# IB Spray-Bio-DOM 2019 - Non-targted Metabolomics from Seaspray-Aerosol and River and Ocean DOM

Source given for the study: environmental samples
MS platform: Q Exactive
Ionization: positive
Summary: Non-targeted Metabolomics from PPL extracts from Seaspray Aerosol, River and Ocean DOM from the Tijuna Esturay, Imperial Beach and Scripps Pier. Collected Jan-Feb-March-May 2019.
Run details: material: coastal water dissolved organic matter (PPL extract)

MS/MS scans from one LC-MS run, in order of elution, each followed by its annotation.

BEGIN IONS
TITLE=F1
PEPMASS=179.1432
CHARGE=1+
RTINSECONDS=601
179.143 100 C12H19O+ (precursor)
161.133 26 C12H17+ (loss of H2O)
137.096 7 C9H13O+ (loss of C3H6)
133.101 8
123.081 16 C8H11O+ (loss of C4H8)
121.101 34 C9H13+ (loss of C3H6O)
119.086 13 C9H11+ (loss of C3H8O)
109.101 28 C8H13+ (loss of C4H6O)
109.065 13 C7H9O+ (loss of C5H10)
107.086 14 C8H11+ (loss of C4H8O)
105.070 9 C8H9+ (loss of C4H10O)
95.086 18 C7H11+ (loss of C5H8O)
95.049 9 C6H7O+ (loss of C6H12)
85.065 8 C5H9O+ (loss of C7H10)
END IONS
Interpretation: Ion formula C12H19O+; adduct and structure open. Estimated probability 1.00.

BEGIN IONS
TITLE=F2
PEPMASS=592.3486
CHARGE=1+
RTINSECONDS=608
592.349 53 C32H50NO9+ (precursor)
574.337 3
282.119 7 C10H20NO8+
190.071 79 C7H12NO5+
184.074 21 C9H12O4+•
162.076 8 C6H12NO4+
144.066 100 C6H10NO3+
134.081 64 C5H12NO3+
130.050 61 C5H8NO3+
119.086 3
116.071 21 C5H10NO2+
102.055 8 C4H8NO2+
98.060 9 C5H8NO+
91.054 3
END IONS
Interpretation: Level 4: C32H50NO9+.

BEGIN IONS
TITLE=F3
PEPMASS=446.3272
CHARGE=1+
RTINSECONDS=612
446.327 63 C27H44NO4+ (precursor)
428.317 37 C27H42NO3+ (loss of H2O)
410.306 10 C27H40NO2+ (loss of 2 H2O)
228.160 17 C12H22NO3+
210.149 26 C12H20NO2+
150.128 3
98.097 100 C6H12N+
END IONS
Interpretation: Ion formula C27H44NO4+; adduct and structure open. Likely class: Steroids and steroid derivatives. Estimated probability 1.00.

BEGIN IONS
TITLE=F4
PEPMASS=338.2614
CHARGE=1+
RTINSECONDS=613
338.262 100 C21H37ClN+ (precursor)
302.286 5
246.199 23 C14H29ClN+ (loss of C7H8)
212.238 9 C14H30N+
210.222 8 C14H28N+
97.101 2
91.054 64 C7H7+
83.086 2
END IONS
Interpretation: Ion formula C21H37ClN+; adduct and structure open. Estimated probability 1.00.

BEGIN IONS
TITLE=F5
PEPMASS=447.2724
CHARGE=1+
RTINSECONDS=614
447.273 100 C24H40NaO6+ (precursor)
432.091 1
429.321 3
429.262 8 C24H38NaO5+ (loss of H2O)
359.257 2 C21H36NaO3+ (loss of C3H4O3)
343.188 2 C19H28NaO4+
341.246 2 C21H34NaO2+
321.168 10 C16H26NaO5+
303.157 3 C16H24NaO4+
233.153 3 C13H22NaO2+
211.152 1
210.149 1
99.100 2
98.097 7
END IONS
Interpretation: Ion C24H40NaO6+, likely [M+Na]+ of C24H40O6; structure open. Estimated probability 0.94.

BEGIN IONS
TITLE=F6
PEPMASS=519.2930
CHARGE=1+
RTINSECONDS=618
519.294 100 C27H44NaO8+ (precursor)
501.283 10 C27H42NaO7+ (loss of H2O)
483.272 1
429.262 15 C24H38NaO5+ (loss of C3H6O3)
411.251 4 C24H36NaO4+
393.240 1
393.190 7 C19H30NaO7+
375.179 2 C19H28NaO6+
367.262 1 C23H36NaO2+
303.157 8 C16H24NaO4+
291.121 2 C14H20NaO5+
285.146 1 C16H22NaO3+
105.110 1
104.107 5
END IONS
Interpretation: Ion C27H44NaO8+, likely [M+Na]+ of C27H44O8; structure open. Estimated probability 0.98.

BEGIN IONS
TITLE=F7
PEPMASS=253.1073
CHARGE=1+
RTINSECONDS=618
221.118 15
207.102 100 C12H15O3+ (loss of CH2O2)
193.122 9
189.091 12 C12H13O2+ (loss of CH2O2 + H2O)
179.107 26 C11H15O2+ (loss of C2H2O3)
165.055 5 C9H9O3+ (loss of C4H8O2)
161.096 11 C11H13O+ (loss of C2H4O4)
151.039 29 C8H7O3+
147.081 4 C10H11O+
143.086 5 C11H11+
137.060 5 C8H9O2+
133.101 7
123.044 4 C7H7O2+
95.086 6 C7H11+
END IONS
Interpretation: Ion C13H17O5+, likely [M+H]+ of C13H16O5; structure open. Estimated probability 0.96.

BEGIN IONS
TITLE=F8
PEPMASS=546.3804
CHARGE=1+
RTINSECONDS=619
546.379 100 C32H52NO6+ (precursor)
236.150 13 C10H22NO5+
144.102 7 C7H14NO2+
132.102 4 C6H14NO2+
131.086 2 C10H11+
119.086 2 C9H11+
117.070 1 C9H9+
105.070 2 C8H9+
104.107 15
100.112 7 C6H14N+
93.070 2 C7H9+
91.054 4 C7H7+
81.070 2 C6H9+
79.055 3 C6H7+
END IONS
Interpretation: [M+H]+ of LDGTS 22:6, C32H51NO6 (rule-based lipid annotation).

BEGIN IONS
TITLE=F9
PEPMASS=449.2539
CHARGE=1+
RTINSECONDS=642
347.186 3
293.175 35 C17H25O4+
237.113 100 C13H17O4+
236.105 3
219.102 4 C13H15O3+
209.118 42 C12H17O3+
191.107 6 C12H15O2+
181.050 9 C9H9O4+
153.055 4
139.076 49 C8H11O2+
111.081 66 C7H11O+
97.065 5 C6H9O+
93.070 7 C7H9+
83.086 7 C6H11+
END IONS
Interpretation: Ion formula C25H37O7+; adduct and structure open. Estimated probability 0.97.

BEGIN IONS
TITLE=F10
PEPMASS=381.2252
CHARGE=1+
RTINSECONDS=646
381.226 100 C19H34NaO6+ (precursor)
145.102 15 C11H13+
135.117 17 C10H15+
133.102 15
123.117 19 C9H15+
121.101 21 C9H13+
119.086 16 C9H11+
109.101 32 C8H13+
107.086 21 C8H11+
95.086 31 C7H11+
95.049 17 C6H7O+
93.070 16 C7H9+
83.086 19 C6H11+
81.070 26 C6H9+
END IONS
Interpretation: Ion C19H34NaO6+, likely [M+Na]+ of C19H34O6; structure open. Likely class: Fatty Acyls. This ion alone may not settle the call. Estimated probability 0.92.

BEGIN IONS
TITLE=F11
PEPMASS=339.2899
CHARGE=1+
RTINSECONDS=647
321.279 85 C21H37O2+ (loss of H2O)
151.148 50 C11H19+
149.133 30 C11H17+
137.133 19 C10H17+
137.096 30 C9H13O+
123.117 47 C9H15+
121.101 33 C9H13+
111.081 20 C7H11O+
109.101 100 C8H13+
107.086 20 C8H11+
97.101 20 C7H13+
95.086 51 C7H11+
83.086 25 C6H11+
81.070 25 C6H9+
END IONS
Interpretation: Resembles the [M+H]+ spectrum of FA 18:2 (m/z 281.2475); the precursor differs by +C3H6O. So [M+H]+ of C21H38O3. The formula is firmer than the structure.

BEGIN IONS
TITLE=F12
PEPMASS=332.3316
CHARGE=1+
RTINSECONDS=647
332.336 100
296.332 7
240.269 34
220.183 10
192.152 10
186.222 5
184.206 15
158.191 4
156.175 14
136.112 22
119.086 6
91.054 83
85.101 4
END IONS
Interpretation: No annotation.

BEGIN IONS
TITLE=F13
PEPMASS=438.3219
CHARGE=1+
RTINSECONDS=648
438.322 52 C25H44NO5+ (precursor)
420.311 100 C25H42NO4+ (loss of H2O)
402.301 46 C25H40NO3+ (loss of 2 H2O)
378.301 32 C23H40NO3+ (loss of C2H4O2)
343.264 37 C23H35O2+ (loss of C2H9NO3)
318.280 41 C21H36NO+
283.242 33
161.133 40 C12H17+
153.128 30 C10H17O+
135.117 31 C10H15+
121.101 33 C9H13+
107.086 30 C8H11+
95.086 35 C7H11+
81.070 30 C6H9+
END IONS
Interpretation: Ion formula C25H44NO5+; adduct and structure open. Estimated probability 0.99.

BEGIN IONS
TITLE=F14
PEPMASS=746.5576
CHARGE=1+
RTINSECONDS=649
746.559 73 C44H76NO8+ (precursor)
184.074 9
132.102 23 C6H14NO2+
104.107 100 C5H14NO+
86.097 6 C5H12N+
END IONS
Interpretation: Ion C44H76NO8+, likely [M+H]+ of C44H75NO8; structure open. Likely class: Glycerolipids. Estimated probability 0.98.

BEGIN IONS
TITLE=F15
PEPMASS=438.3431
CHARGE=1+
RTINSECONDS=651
421.354 34
239.149 48 C10H23O6+
195.123 5 C8H19O5+
181.123 9 C11H17O2+
177.113 14 C8H17O4+
151.097 6 C6H15O4+
133.086 70
111.117 5 C8H15+
103.076 11 C5H11O2+
103.039 13 C4H7O3+
99.117 5 C7H15+
89.060 100 C4H9O2+
87.044 6 C4H7O2+
85.101 38 C6H13+
END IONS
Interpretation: Ion C22H48NO7+, likely [M+NH4]+ of C22H44O7; structure open. Estimated probability 0.92.
Candidates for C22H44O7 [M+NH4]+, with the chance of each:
3,6,9,12,15-Pentaoxaheptacosanoicacid, CCCCCCCCCCCCOCCOCCOCCOCCOCC(=O)O 0.30
CCCCCCCCCCCCOC(=O)COCCOCCOCCOCCO (in silico) 0.03
other 0.67

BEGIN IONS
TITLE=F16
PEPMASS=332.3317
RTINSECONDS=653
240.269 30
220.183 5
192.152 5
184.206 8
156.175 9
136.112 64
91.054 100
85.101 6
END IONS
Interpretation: No confident match or formula.

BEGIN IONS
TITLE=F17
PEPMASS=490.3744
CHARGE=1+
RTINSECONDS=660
490.375 90 C26H52NO7+ (precursor)
163.112 3
132.102 19 C6H14NO2+
104.107 100 C5H14NO+
86.097 4
END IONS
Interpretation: Ion formula C26H52NO7+; adduct and structure open. Estimated probability 0.99.

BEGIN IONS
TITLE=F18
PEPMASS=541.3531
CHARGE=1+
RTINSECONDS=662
293.175 29 C17H25O4+
237.113 99 C13H17O4+
231.175 62 C16H23O+
213.164 16 C16H21+
209.118 79 C12H17O3+
203.180 21 C15H23+
189.164 29 C14H21+
181.050 12 C9H9O4+
175.112 100 C12H15O+
171.117 16 C13H15+
161.097 12 C11H13O+
147.117 11 C11H15+
133.101 13
121.101 13 C9H13+
END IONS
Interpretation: Tentative composition C33H49O6+. Estimated probability 0.84.

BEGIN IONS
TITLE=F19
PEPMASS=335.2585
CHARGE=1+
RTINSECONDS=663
303.232 100 C20H31O2+ (loss of CH4O)
275.237 26 C19H31O+ (loss of C2H4O2)
191.143 6 C13H19O+
163.112 7 C11H15O+
147.117 6 C11H15+
135.117 8 C10H15+
133.101 6
123.081 4
121.101 7 C9H13+
119.086 4 C9H11+
109.101 8 C8H13+
107.086 8 C8H11+
95.086 8 C7H11+
81.070 6 C6H9+
END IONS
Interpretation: Ion C21H35O3+, likely [M+H]+ of C21H34O3; structure open. Estimated probability 0.90.

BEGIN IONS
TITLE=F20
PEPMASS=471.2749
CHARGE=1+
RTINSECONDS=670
471.275 100 C28H39O6+ (precursor)
439.249 55 C27H35O5+ (loss of CH4O)
397.238 15 C25H33O4+ (loss of C3H6O2)
END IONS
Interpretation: Tentative composition C28H39O6+. Estimated probability 0.59.

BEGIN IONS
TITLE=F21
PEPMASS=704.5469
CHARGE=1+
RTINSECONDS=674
704.548 100 C42H74NO7+ (precursor)
359.029 4
355.071 12
299.063 11
285.010 6
252.168 19
251.165 39 C15H23O3+
236.150 6 C10H22NO5+
225.043 5 C13H7NO3+•
223.064 8 C14H9NO2+•
159.117 6 C12H15+
144.102 5 C7H14NO2+
100.112 8 C6H14N+
91.058 5
END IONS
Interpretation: Lipid: DGTS 32:4 (C42H73NO7, [M+H]+).

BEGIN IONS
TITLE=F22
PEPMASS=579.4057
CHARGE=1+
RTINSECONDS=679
579.409 100 C37H55O5+ (precursor)
305.212 82 C19H29O3+
213.164 62 C16H21+
145.102 59 C11H13+
133.101 66
131.086 57 C10H11+
121.101 64 C9H13+
119.086 75 C9H11+
107.086 60 C8H11+
105.070 59 C8H9+
95.086 70 C7H11+
93.070 79 C7H9+
91.054 66 C7H7+
81.070 73 C6H9+
END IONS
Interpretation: Best formula C37H54O5 as [M+H]+; not identified further.

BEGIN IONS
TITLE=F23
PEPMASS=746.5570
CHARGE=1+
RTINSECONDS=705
746.559 85 C44H76NO8+ (precursor)
705.501 24
579.360 7
472.366 3
453.222 10
327.079 11
178.107 4 C7H16NO4+
132.102 29 C6H14NO2+
104.107 100 C5H14NO+
86.097 6 C5H12N+
85.101 4 C6H13+
END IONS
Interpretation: Ion C44H76NO8+, likely [M+H]+ of C44H75NO8; structure open. Likely class: Glycerolipids. Estimated probability 0.99.

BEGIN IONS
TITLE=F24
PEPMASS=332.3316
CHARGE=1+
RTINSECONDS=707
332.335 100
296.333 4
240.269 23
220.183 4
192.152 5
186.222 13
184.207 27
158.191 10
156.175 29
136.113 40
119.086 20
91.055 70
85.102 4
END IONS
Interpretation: No annotation.

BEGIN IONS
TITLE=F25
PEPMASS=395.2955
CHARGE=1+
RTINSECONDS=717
395.295 81 C27H39O2+ (precursor)
365.285 98 C26H37O+ (loss of CH2O)
339.233 100 C23H31O2+ (loss of C4H8)
311.238 14 C22H31O+ (loss of C5H8O)
309.222 12 C22H29O+ (loss of C5H10O)
283.170 100 C19H23O2+
255.175 16 C18H23O+
255.139 12 C17H19O2+
243.138 11 C16H19O2+
241.159 10 C17H21O+
227.180 11 C17H23+
199.076 15 C13H11O2+
187.076 22 C12H11O2+
185.096 10 C13H13O+
END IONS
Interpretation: Level 4: C27H39O2+.

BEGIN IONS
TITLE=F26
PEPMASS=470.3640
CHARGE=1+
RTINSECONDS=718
395.296 100 C27H39O2+ (loss of C3H9NO)
365.285 35 C26H37O+
339.233 39 C23H31O2+
311.238 5 C22H31O+
309.222 3
283.170 30 C19H23O2+
255.175 4 C18H23O+
255.139 4
243.139 3
227.180 3
199.076 4
187.076 5 C12H11O2+
END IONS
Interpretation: Tentative composition C30H48NO3+. Estimated probability 0.78.

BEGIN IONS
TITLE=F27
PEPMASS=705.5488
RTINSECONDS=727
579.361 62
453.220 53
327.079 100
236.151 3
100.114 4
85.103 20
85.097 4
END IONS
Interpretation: Unknown.

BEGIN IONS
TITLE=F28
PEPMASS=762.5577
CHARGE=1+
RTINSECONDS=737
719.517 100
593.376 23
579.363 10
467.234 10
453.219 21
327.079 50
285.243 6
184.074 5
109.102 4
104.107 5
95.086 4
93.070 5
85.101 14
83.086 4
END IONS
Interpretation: No annotation.

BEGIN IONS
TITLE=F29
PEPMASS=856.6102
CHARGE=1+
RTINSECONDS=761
856.610 100 C54H82NO7+ (precursor)
546.380 10 C32H52NO6+
528.370 4 C32H50NO5+
497.450 4
287.250 3
286.247 6
285.243 11 C17H33O3+
144.102 7 C7H14NO2+
105.070 4 C8H9+
100.112 12 C6H14N+
93.070 4 C7H9+
91.055 6 C7H7+
81.070 4 C6H9+
79.055 5 C6H7+
END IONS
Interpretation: Lipid: DGTS 44:12 (C54H81NO7, [M+H]+).

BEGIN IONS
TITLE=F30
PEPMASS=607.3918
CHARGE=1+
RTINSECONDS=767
607.392 13 C38H56O4P+ (precursor)
537.314 100 C33H46O4P+ (loss of C5H10)
467.236 55 C28H36O4P+
397.157 45 C23H26O4P+
327.079 59 C18H16O4P+
251.047 3
END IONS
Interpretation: Ion C38H56O4P+, likely [M+H]+ of C38H55O4P; structure open. Likely class: Organic phosphoric acids and derivatives. Estimated probability 0.96.
Candidates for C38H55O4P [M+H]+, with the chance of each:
CCC(C)(C)c1ccc(OP(=O)(Oc2ccccc2)Oc2ccc(C(C)(C)CC)cc2C(C)(C)CC)c(C(C)(C)CC)c1 (in silico) 0.11
CCC(C)(C)c1ccc(OP(=O)(Oc2ccc(C(C)(C)CC)cc2)Oc2ccc(C(C)(C)CC)cc2C(C)(C)CC)cc1 (in silico) 0.05
other 0.84

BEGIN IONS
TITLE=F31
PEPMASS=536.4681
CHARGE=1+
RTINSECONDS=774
500.446 13 C33H58NO2+ (loss of 2 H2O)
482.436 20 C33H56NO+ (loss of 3 H2O)
470.436 17 C32H56NO+ (loss of CH6O3)
454.443 15 C32H56N+ (loss of CH6O4)
280.264 15 C18H34NO+
276.270 11 C19H34N+
262.254 100 C18H32N+
238.217 16 C15H28NO+
119.086 9 C9H11+
109.101 9 C8H13+
95.086 15 C7H11+
94.065 11 C6H8N+
93.070 11 C7H9+
81.070 14 C6H9+
END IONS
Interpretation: Lipid Cer 33:3;O3 (C33H61NO4, [M+H]+); chains and positions are not fixed. Estimated probability 0.91.

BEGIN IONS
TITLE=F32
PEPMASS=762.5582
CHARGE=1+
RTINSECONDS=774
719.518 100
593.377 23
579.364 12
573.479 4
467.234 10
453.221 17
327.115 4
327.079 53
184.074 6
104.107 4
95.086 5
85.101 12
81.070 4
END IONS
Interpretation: Unknown.

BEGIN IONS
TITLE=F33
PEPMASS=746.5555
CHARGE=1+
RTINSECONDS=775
746.558 74 C44H76NO8+ (precursor)
705.500 15
579.358 6
549.489 14 C35H65O4+
453.218 6
339.290 17 C21H39O3+
327.079 11
285.243 24 C17H33O3+
132.102 26 C6H14NO2+
104.107 100 C5H14NO+
95.086 7 C7H11+
86.097 5 C5H12N+
85.101 4
81.070 4
END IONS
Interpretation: Ion C44H76NO8+, likely [M+H]+ of C44H75NO8; structure open. Likely class: Glycerolipids. Estimated probability 0.95.

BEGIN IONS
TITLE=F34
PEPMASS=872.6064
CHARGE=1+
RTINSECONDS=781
872.606 55 C54H82NO8+ (precursor)
593.274 4
534.262 4
178.108 4
132.102 23 C6H14NO2+
104.107 100 C5H14NO+
86.097 7 C5H12N+
END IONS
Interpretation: Tentative composition C54H82NO8+.
